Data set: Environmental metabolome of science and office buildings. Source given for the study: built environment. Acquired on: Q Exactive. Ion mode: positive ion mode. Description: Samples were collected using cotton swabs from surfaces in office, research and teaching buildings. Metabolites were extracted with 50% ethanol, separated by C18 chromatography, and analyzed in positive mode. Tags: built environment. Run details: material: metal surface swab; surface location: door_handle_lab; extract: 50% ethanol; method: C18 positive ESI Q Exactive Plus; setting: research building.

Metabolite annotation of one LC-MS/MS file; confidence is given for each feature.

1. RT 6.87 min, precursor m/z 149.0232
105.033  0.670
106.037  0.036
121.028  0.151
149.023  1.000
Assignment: Composition C8H5O3+; not identified further.
Peak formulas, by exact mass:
  m/z 105.033 C7H5O+ loss of CO2
  m/z 121.028 C7H5O2+ loss of CO
  m/z 149.023 C8H5O3+ precursor

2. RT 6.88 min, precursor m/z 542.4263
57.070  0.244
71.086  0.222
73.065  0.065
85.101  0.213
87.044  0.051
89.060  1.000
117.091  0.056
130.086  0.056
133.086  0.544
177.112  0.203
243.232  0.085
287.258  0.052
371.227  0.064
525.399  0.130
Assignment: Composition C27H60NO9+; not identified further. Class: Organooxygen compounds.
Peak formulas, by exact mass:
  m/z 57.070 C4H9+
  m/z 71.086 C5H11+
  m/z 73.065 C4H9O+
  m/z 85.101 C6H13+
  m/z 87.044 C4H7O2+
  m/z 89.060 C4H9O2+
  m/z 117.091 C6H13O2+
  m/z 133.086 C6H13O3+
  m/z 177.112 C8H17O4+
  m/z 243.232 C15H31O2+
  m/z 287.258 C17H35O3+
  m/z 371.227 C16H35O9+
  m/z 525.399 C27H57O9+ loss of NH3

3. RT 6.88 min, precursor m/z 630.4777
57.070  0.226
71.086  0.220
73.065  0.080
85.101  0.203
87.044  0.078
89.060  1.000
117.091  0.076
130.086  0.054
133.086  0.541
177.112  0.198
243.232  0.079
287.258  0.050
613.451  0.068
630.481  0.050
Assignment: Composition C31H68NO11+; not identified further. Class: Organooxygen compounds.
Peak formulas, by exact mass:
  m/z 57.070 C4H9+
  m/z 71.086 C5H11+
  m/z 73.065 C4H9O+
  m/z 85.101 C6H13+
  m/z 87.044 C4H7O2+
  m/z 89.060 C4H9O2+
  m/z 117.091 C6H13O2+
  m/z 133.086 C6H13O3+
  m/z 177.112 C8H17O4+
  m/z 243.232 C15H31O2+
  m/z 287.258 C17H35O3+
  m/z 613.451 C31H65O11+ loss of NH3
  m/z 630.481 C31H68NO11+ precursor

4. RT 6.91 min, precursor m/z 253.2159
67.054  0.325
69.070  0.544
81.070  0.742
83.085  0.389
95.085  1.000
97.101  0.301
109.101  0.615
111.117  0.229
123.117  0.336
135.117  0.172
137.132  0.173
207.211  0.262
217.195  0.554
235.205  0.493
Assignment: Composition C16H29O2+; not identified further. Class: Fatty Acyls.
Peak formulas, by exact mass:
  m/z 67.054 C5H7+
  m/z 69.070 C5H9+
  m/z 81.070 C6H9+
  m/z 83.085 C6H11+
  m/z 95.085 C7H11+
  m/z 97.101 C7H13+
  m/z 109.101 C8H13+
  m/z 111.117 C8H15+
  m/z 123.117 C9H15+
  m/z 135.117 C10H15+
  m/z 137.132 C10H17+
  m/z 207.211 C15H27+ loss of CH2O2
  m/z 217.195 C16H25+ loss of 2 H2O
  m/z 235.205 C16H27O+ loss of H2O

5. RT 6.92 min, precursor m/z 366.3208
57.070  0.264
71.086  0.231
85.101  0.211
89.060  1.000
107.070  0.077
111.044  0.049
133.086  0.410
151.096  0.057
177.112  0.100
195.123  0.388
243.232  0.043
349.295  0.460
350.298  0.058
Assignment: Ion C19H44NO5+, likely [M+NH4]+ of C19H40O5; structure open. Class: Organooxygen compounds.
Peak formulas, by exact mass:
  m/z 57.070 C4H9+
  m/z 71.086 C5H11+
  m/z 85.101 C6H13+
  m/z 107.070 C4H11O3+
  m/z 111.044 C6H7O2+
  m/z 151.096 C6H15O4+
  m/z 195.123 C8H19O5+
  m/z 349.295 C19H41O5+ loss of NH3
Ranked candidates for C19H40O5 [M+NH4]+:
  50% 2-[2-[2-(2-undecoxyethoxy)ethoxy]ethoxy]ethanol, CCCCCCCCCCCOCCOCCOCCOCCO
  4% 2-[2-[2-[2-(9-methyldecoxy)ethoxy]ethoxy]ethoxy]ethanol, CC(C)CCCCCCCCOCCOCCOCCOCCO
  46% something else

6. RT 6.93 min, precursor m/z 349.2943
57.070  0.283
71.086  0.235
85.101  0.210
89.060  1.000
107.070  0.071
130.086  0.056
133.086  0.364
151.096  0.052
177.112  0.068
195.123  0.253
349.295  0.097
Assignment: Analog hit: 3,6,9,12-Tetraoxatetracosan-1-ol | CCCCCCCCCCCCOCCOCCOCCOCCO | [M+H]+ | delta -14.0157 | -CH2. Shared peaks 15, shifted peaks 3. Ion C19H41O5+, neutral C19H40O5. Most simply one CH2 fewer (demethylated form or lower homolog), position undetermined. The formula is firmer than the structure. Co-elutes with 5, which gives this ion as a fragment: possibly formed in the source.
Peak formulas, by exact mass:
  m/z 57.070 C4H9+
  m/z 71.086 C5H11+
  m/z 85.101 C6H13+
  m/z 107.070 C4H11O3+
  m/z 151.096 C6H15O4+
  m/z 195.123 C8H19O5+
  m/z 349.295 C19H41O5+ precursor

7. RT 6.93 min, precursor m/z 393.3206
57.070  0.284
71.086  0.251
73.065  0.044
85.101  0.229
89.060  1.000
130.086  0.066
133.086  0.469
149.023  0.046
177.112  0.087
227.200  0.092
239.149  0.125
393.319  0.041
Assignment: Composition C21H45O6+; not identified further. Class: Organooxygen compounds.
Peak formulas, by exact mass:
  m/z 57.070 C4H9+
  m/z 71.086 C5H11+
  m/z 73.065 C4H9O+
  m/z 85.101 C6H13+
  m/z 239.149 C10H23O6+
  m/z 393.319 C21H45O6+ precursor

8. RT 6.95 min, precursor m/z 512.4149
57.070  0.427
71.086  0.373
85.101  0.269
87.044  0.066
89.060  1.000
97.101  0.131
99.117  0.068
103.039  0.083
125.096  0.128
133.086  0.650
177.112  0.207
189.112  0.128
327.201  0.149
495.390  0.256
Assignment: Composition C26H58NO8+; not identified further. Class: Organooxygen compounds.
Peak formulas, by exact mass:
  m/z 57.070 C4H9+
  m/z 71.086 C5H11+
  m/z 85.101 C6H13+
  m/z 87.044 C4H7O2+
  m/z 89.060 C4H9O2+
  m/z 97.101 C7H13+
  m/z 99.117 C7H15+
  m/z 103.039 C4H7O3+
  m/z 125.096 C8H13O+
  m/z 133.086 C6H13O3+
  m/z 177.112 C8H17O4+
  m/z 189.112 C9H17O4+
  m/z 327.201 C14H31O8+
  m/z 495.390 C26H55O8+ loss of NH3

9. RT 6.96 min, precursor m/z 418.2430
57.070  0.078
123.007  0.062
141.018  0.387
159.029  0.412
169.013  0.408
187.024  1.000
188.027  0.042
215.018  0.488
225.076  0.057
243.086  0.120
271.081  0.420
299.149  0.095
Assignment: Ion C20H36NO8+, likely [M+NH4]+ of C20H32O8; structure open. Class: Carboxylic acids and derivatives.
Peak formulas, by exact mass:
  m/z 57.070 C4H9+
  m/z 141.018 C6H5O4+
  m/z 159.029 C6H7O5+
  m/z 169.013 C7H5O5+
  m/z 187.024 C7H7O6+
  m/z 215.018 C8H7O7+
  m/z 225.076 C11H13O5+
  m/z 243.086 C11H15O6+
  m/z 299.149 C15H23O6+

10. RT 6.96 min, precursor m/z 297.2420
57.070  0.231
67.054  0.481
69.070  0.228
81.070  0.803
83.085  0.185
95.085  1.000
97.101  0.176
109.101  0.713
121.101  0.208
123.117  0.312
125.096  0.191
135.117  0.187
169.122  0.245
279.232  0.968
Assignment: Composition C18H33O3+; not identified further.
Peak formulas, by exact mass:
  m/z 57.070 C4H9+
  m/z 67.054 C5H7+
  m/z 69.070 C5H9+
  m/z 81.070 C6H9+
  m/z 83.085 C6H11+
  m/z 95.085 C7H11+
  m/z 97.101 C7H13+
  m/z 109.101 C8H13+
  m/z 121.101 C9H13+
  m/z 123.117 C9H15+
  m/z 125.096 C8H13O+
  m/z 135.117 C10H15+
  m/z 169.122 C10H17O2+
  m/z 279.232 C18H31O2+ loss of H2O

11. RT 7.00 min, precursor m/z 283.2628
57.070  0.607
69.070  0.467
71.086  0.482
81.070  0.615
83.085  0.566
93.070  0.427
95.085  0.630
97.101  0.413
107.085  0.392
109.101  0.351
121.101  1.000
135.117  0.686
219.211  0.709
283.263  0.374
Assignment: Lipid FA 18:1 (C18H34O2, [M+H]+), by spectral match. Compound class: fatty acid.
Peak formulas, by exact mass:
  m/z 57.070 C4H9+
  m/z 69.070 C5H9+
  m/z 71.086 C5H11+
  m/z 81.070 C6H9+
  m/z 83.085 C6H11+
  m/z 93.070 C7H9+
  m/z 95.085 C7H11+
  m/z 97.101 C7H13+
  m/z 107.085 C8H11+
  m/z 109.101 C8H13+
  m/z 121.101 C9H13+
  m/z 135.117 C10H15+
  m/z 219.211 C16H27+ loss of C2H8O2
  m/z 283.263 C18H35O2+ precursor

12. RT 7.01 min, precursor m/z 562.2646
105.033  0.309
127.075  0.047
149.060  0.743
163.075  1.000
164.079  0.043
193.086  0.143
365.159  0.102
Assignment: Ion C29H40NO10+, likely [M+NH4]+ of C29H36O10; structure open. Class: Benzene and substituted derivatives.
Peak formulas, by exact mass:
  m/z 105.033 C7H5O+
  m/z 127.075 C7H11O2+
  m/z 149.060 C9H9O2+
  m/z 163.075 C10H11O2+
  m/z 193.086 C11H13O3+
  m/z 365.159 C19H25O7+
